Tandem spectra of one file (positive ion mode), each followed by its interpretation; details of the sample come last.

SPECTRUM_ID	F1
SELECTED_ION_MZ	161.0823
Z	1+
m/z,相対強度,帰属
52.0184,5.0,C3H2N+ (C5H7N3 lost)
54.0338,2.6,
66.0338,4.8,C4H4N+ (C4H5N3 lost)
67.0291,9.3,C3H3N2+ (C5H6N2 lost)
68.0495,16.6,C4H6N+ (C4H3N3 lost)
79.0290,30.0,C4H3N2+ (C4H6N2 lost)
81.0446,5.2,C4H5N2+ (C4H4N2 lost)
93.0447,32.0,C5H5N2+ (C3H4N2 lost)
95.0604,2.7,
96.0447,2.4,
107.0603,6.0,C6H7N2+ (C2H2N2 lost)
108.0555,2.1,
111.0549,2.4,
119.0605,3.3,
120.0556,100.0,C6H6N3+ (C2H3N lost)
120.0801,2.9,
121.0634,73.8,C6H7N3+•
122.9083,2.1,
134.0714,16.3,C7H8N3+ (HCN lost)
135.0665,4.9,C6H7N4+ (C2H2 lost)
138.0660,10.4,
144.0809,3.5,
161.0821,77.6,C8H9N4+ (precursor)
Annotation: The ion is C8H9N4+. Eluted at 9.7 min.

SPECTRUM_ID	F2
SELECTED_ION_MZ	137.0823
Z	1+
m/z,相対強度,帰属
54.0339,4.8,C3H4N+ (C3H5N3 lost)
55.0293,34.8,C2H3N2+ (C4H6N2 lost)
55.0419,7.1,
56.0370,5.1,
56.0495,3.2,
59.0606,12.7,C2H7N2+ (C4H2N2 lost)
67.0290,6.4,C3H3N2+ (C3H6N2 lost)
68.0493,5.8,C4H6N+ (C2H3N3 lost)
69.0447,26.1,C3H5N2+ (C3H4N2 lost)
70.0650,3.1,
79.0290,18.4,C4H3N2+ (C2H6N2 lost)
81.0445,4.2,C4H5N2+ (C2H4N2 lost)
83.0602,12.4,C4H7N2+ (C2H2N2 lost)
93.0448,2.2,
95.0604,12.8,C5H7N2+ (CH2N2 lost)
96.0556,100.0,C4H6N3+ (C2H3N lost)
97.0634,20.1,
97.0703,2.7,
108.0554,4.9,C5H6N3+ (CH3N lost)
109.0760,3.5,
110.0714,23.6,C5H8N3+ (HCN lost)
110.0791,3.8,
114.0660,2.1,
120.0559,6.6,C6H6N3+ (NH3 lost)
137.0818,69.6,C6H9N4+ (precursor)
Annotation: The ion is C6H9N4+. Eluted at 9.7 min.

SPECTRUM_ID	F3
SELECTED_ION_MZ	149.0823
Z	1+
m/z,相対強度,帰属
67.0291,100.0,C3H3N2+ (C4H6N2 lost)
107.0602,3.2,
108.0568,3.6,
108.0684,11.2,C6H8N2+•
109.0761,2.7,
122.0712,7.5,C6H8N3+ (HCN lost)
149.0822,10.1,C7H9N4+ (precursor)
Annotation: The ion is C7H9N4+. Eluted at 9.7 min.

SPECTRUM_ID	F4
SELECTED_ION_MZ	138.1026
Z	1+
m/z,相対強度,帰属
54.0342,4.2,C3H4N+ (C4H8N2 lost)
56.0497,77.6,C3H6N+ (C4H6N2 lost)
58.0653,3.4,C3H8N+ (C4H4N2 lost)
68.0495,3.6,C4H6N+ (C3H6N2 lost)
69.0448,5.0,C3H5N2+ (C4H7N lost)
70.0287,3.5,
70.0651,7.2,C4H8N+ (C3H4N2 lost)
80.0368,3.0,
80.0493,7.9,C5H6N+ (C2H6N2 lost)
81.0448,5.4,C4H5N2+ (C3H7N lost)
82.0650,6.1,C5H8N+ (C2H4N2 lost)
83.0603,7.9,C4H7N2+ (C3H5N lost)
94.0651,4.1,C6H8N+ (CH4N2 lost)
95.0603,16.9,C5H7N2+ (C2H5N lost)
96.0555,13.2,C4H6N3+ (C3H6 lost)
96.0807,2.9,
97.0395,9.7,
97.0760,29.1,C5H9N2+ (C2H3N lost)
98.0473,2.1,
98.0714,3.9,C4H8N3+ (C3H4 lost)
98.0838,2.9,
108.0556,1.9,
110.0711,2.7,
111.0555,5.1,
111.0917,3.8,C6H11N2+ (HCN lost)
120.0549,2.1,
121.0760,18.1,C7H9N2+ (NH3 lost)
138.1025,100.0,C7H12N3+ (precursor)
Annotation: The ion is C7H12N3+. Eluted at 9.7 min.

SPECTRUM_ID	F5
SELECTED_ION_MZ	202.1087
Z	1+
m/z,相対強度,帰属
54.0341,3.1,
68.0495,6.4,C4H6N+ (C6H6N4 lost)
79.0290,13.9,C4H3N2+ (C6H9N3 lost)
92.0493,2.2,
93.0447,15.0,C5H5N2+ (C5H7N3 lost)
95.0605,3.6,
96.0438,3.4,
107.0603,2.6,
108.0556,2.1,
119.0602,4.6,C7H7N2+ (C3H5N3 lost)
120.0556,35.6,C6H6N3+ (C4H6N2 lost)
121.0637,8.0,
122.0714,2.4,
132.0558,3.1,
134.0714,8.4,C7H8N3+ (C3H4N2 lost)
136.0858,2.1,
161.0821,100.0,C8H9N4+ (C2H3N lost)
162.0901,2.2,
175.0977,3.5,
179.0927,10.5,
202.1085,24.1,C10H12N5+ (precursor)
Annotation: The ion is C10H12N5+. Eluted at 9.7 min.

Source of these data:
Sample origin: Mus musculus
Mass spectrometer: Q Exactive
Data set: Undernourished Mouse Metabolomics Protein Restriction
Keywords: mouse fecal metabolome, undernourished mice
